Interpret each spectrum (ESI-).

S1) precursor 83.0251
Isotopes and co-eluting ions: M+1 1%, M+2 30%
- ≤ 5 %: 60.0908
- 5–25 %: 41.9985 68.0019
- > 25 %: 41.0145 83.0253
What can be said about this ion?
C3H3N2O-; most likely C3H4N2O as [M-H]-. No structure assigned. Estimated probability 0.99. It comes off at 3.0 min. Energy setting: 77.
Structure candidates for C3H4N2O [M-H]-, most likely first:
  N-cyanoacetamide, CC(=O)NC#N: 30%
  none of these: 70%
Peak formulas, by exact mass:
  41.9985 CNO- loss of C2H3N
  68.0019 C2N2O-•
  83.0253 C3H3N2O- (precursor)

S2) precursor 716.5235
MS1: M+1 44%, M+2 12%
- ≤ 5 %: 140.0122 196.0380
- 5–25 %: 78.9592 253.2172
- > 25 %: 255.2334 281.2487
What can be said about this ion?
PE 16:0_18:1, C39H76NO8P, [M-H]-; phosphatidylethanolamine by its class-specific fragments. Double-bond positions are not determined. It comes off at 3.0 min. Energy setting: 77.
Peak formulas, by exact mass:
  78.9592 O3P-
  140.0122 C2H7NO4P-
  253.2172 C16H29O2-
  255.2334 C16H31O2-
  281.2487 C18H33O2-

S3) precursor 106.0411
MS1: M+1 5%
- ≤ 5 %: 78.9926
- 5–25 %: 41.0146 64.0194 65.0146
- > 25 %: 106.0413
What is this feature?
Composition C5H4N3-; not identified further. Estimated probability 1.00. It comes off at 2.9 min. Energy setting: 77.
Peak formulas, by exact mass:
  64.0194 C4H2N- loss of CH2N2
  65.0146 C3HN2- loss of C2H3N
  106.0413 C5H4N3- (precursor)

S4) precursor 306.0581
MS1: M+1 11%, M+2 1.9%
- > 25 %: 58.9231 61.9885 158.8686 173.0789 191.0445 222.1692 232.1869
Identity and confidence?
Unknown. It comes off at 2.9 min. Energy setting: 77.

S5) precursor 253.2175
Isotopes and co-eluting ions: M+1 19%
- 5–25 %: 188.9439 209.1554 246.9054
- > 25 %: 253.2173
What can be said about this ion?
Composition C16H29O2-; not identified further. Possibly formed in the source. Estimated probability 1.00. It comes off at 2.9 min. Energy setting: 77.
Peak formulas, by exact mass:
  209.1554 C13H21O2- loss of C3H8
  253.2173 C16H29O2- (precursor)

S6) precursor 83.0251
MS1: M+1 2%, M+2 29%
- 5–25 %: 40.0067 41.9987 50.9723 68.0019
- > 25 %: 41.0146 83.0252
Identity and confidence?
C3H3N2O-; most likely C3H4N2O as [M-H]-. No structure assigned. Estimated probability 0.97. It comes off at 2.9 min. Energy setting: 77.
Structure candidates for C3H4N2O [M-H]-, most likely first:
  N-cyanoacetamide, CC(=O)NC#N: 43%
  none of these: 57%
Peak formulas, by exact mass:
  41.9987 CNO- loss of C2H3N
  68.0019 C2N2O-•
  83.0252 C3H3N2O- (precursor)

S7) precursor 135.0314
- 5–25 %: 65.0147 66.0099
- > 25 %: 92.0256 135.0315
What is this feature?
Composition C5H3N4O-; not identified further. Likely class: Imidazopyrimidines. Estimated probability 1.00. It comes off at 2.9 min. Energy setting: 77.
Peak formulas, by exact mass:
  65.0147 C3HN2- loss of C2H2N2O
  92.0256 C4H2N3- loss of HNCO
  135.0315 C5H3N4O- (precursor)

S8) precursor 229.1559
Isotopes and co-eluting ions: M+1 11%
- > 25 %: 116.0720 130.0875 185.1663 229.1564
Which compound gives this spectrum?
C11H21N2O3-; most likely C11H22N2O3 as [M-H]-. No structure assigned. Likely class: Carboxylic acids and derivatives. Estimated probability 1.00. It comes off at 2.9 min. Energy setting: 77.
Structure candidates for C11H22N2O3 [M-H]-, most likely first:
  Valylleucine, CC(C)CC(NC(=O)C(N)C(C)C)C(=O)O: 24%
  ValylIsoleucine, CCC(C)C(NC(=O)C(N)C(C)C)C(=O)O: 15%
  Leucylvaline, CC(C)CC(N)C(=O)NC(C(=O)O)C(C)C: 3%
  none of these: 58%
Peak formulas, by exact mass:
  116.0720 C5H10NO2-
  130.0875 C6H12NO2- loss of C5H9NO
  185.1663 C10H21N2O- loss of CO2
  229.1564 C11H21N2O3- (precursor)

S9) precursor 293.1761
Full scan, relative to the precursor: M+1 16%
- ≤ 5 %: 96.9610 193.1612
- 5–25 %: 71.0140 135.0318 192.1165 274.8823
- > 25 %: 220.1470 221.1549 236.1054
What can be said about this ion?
No confident match or formula. It comes off at 2.9 min. Energy setting: 77.

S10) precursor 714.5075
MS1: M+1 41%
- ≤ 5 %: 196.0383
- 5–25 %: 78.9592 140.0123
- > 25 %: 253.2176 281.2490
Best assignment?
Level 3: PE 16:1_18:1 | C39H74NO8P | [M-H]-. It comes off at 3.0 min. Energy setting: 77.
Peak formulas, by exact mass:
  78.9592 O3P-
  140.0123 C2H7NO4P-
  253.2176 C16H29O2-
  281.2490 C18H33O2-

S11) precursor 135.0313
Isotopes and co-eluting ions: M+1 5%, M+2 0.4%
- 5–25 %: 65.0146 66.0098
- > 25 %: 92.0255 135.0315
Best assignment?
Composition C5H3N4O-; not identified further. Likely class: Imidazopyrimidines. Estimated probability 1.00. It comes off at 2.9 min. Energy setting: 77.
Peak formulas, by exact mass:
  65.0146 C3HN2- loss of C2H2N2O
  92.0255 C4H2N3- loss of HNCO
  135.0315 C5H3N4O- (precursor)

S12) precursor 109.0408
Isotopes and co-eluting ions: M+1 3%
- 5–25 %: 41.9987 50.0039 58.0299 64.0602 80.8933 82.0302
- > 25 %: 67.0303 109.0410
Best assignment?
C5H5N2O-; most likely C5H6N2O as [M-H]-. No structure assigned. Estimated probability 0.98. It comes off at 2.9 min. Energy setting: 77.
Structure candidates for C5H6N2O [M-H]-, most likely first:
  N-[(Z)-2-cyanoethenyl]acetamide, CC(=O)NC=CC#N: 36%
  N-(1-cyanoethenyl)acetamide, C=C(C#N)NC(C)=O: 12%
  1-Acetylimidazole, CC(=O)n1ccnc1: 4%
  none of these: 48%
Peak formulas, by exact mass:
  41.9987 CNO- loss of C4H5N
  50.0039 C3N- loss of C2H5NO
  67.0303 C3H3N2- loss of C2H2O
  82.0302 C4H4NO- loss of HCN
  109.0410 C5H5N2O- (precursor)

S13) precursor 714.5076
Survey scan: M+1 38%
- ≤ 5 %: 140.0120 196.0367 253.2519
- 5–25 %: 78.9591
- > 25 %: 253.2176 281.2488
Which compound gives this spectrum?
Level 3: PE 16:1_18:1 | C39H74NO8P | [M-H]-. It comes off at 2.9 min. Energy setting: 77.
Peak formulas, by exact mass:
  78.9591 O3P-
  140.0120 C2H7NO4P-
  253.2176 C16H29O2-
  281.2488 C18H33O2-

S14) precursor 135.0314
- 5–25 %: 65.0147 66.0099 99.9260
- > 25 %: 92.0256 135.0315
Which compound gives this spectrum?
Composition C5H3N4O-; not identified further. Estimated probability 1.00. It comes off at 3.0 min. Energy setting: 77.
Peak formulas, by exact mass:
  65.0147 C3HN2- loss of C2H2N2O
  92.0256 C4H2N3- loss of HNCO
  135.0315 C5H3N4O- (precursor)

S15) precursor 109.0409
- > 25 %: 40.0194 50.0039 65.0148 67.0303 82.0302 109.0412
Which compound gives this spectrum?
C5H5N2O-; most likely C5H6N2O as [M-H]-. No structure assigned. Estimated probability 0.93. It comes off at 2.9 min. Energy setting: 77.
Structure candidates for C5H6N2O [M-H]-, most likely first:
  N-[(Z)-2-cyanoethenyl]acetamide, CC(=O)NC=CC#N: 34%
  N-(1-cyanoethenyl)acetamide, C=C(C#N)NC(C)=O: 12%
  1-Acetylimidazole, CC(=O)n1ccnc1: 4%
  none of these: 50%
Peak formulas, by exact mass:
  40.0194 C2H2N- loss of C3H3NO
  50.0039 C3N- loss of C2H5NO
  65.0148 C3HN2- loss of C2H4O
  67.0303 C3H3N2- loss of C2H2O
  82.0302 C4H4NO- loss of HCN
  109.0412 C5H5N2O- (precursor)

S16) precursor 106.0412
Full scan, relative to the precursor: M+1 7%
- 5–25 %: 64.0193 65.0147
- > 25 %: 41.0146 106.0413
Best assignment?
Composition C5H4N3-; not identified further. Estimated probability 1.00. It comes off at 2.9 min. Energy setting: 77.
Peak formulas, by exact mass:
  64.0193 C4H2N- loss of CH2N2
  65.0147 C3HN2- loss of C2H3N
  106.0413 C5H4N3- (precursor)

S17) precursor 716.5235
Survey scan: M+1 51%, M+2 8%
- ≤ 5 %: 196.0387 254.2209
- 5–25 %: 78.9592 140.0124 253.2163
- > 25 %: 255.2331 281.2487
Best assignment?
Level 3: PE 16:0_18:1 | C39H76NO8P | [M-H]-. Chain lengths come from the fragments; sn-positions and double-bond positions are open. It comes off at 2.9 min. Energy setting: 77.
Peak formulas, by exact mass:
  78.9592 O3P-
  140.0124 C2H7NO4P-
  255.2331 C16H31O2-
  281.2487 C18H33O2-

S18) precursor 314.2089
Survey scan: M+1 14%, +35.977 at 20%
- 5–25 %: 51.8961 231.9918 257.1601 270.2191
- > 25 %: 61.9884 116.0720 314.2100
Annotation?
Composition C15H28N3O4-; not identified further. Estimated probability 0.99. It comes off at 2.9 min. Energy setting: 77.
Peak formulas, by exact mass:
  116.0720 C5H10NO2-
  270.2191 C14H28N3O2- loss of CO2
  314.2100 C15H28N3O4- (precursor)

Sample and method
Source: Escherichia coli
Mass spectrometer: Thermo Orbitrap Exploris 240
Time: 4 h
Dose: 4x MIC
Material: bacterial cell pellet
Strain: clinical isolate
Project: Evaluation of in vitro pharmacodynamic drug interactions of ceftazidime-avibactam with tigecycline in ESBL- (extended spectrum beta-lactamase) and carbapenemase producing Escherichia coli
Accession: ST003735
